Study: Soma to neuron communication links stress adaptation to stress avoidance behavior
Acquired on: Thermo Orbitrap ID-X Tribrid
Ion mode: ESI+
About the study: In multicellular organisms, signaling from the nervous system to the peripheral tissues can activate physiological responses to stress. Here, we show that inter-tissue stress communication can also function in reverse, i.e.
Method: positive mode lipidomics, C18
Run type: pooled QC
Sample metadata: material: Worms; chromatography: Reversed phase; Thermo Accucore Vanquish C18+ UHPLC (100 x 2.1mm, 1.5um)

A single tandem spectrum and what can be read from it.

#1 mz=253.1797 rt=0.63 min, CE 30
95.0858;79 (C7H11+ (loss of C8H14O3))
107.0860;87 (C8H11+ (loss of C7H14O3))
123.0803;100 (C8H11O+ (loss of C7H14O2))
125.0961;66 (C8H13O+ (loss of C7H12O2))
128.9741;61
Which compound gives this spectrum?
The ion is C15H25O3+. Confidence 0.99.
Candidates, with the chance of each: Cytospolide E, CCCCCC1OC(=O)C(C)C(O)C=CCCC1O as [M+H-H2O]+: 0.06; CC1CCC(C(C)(O)CC2=CC(C)(C)CC2=O)O1 as [M+H]+: 0.04; other: 0.90
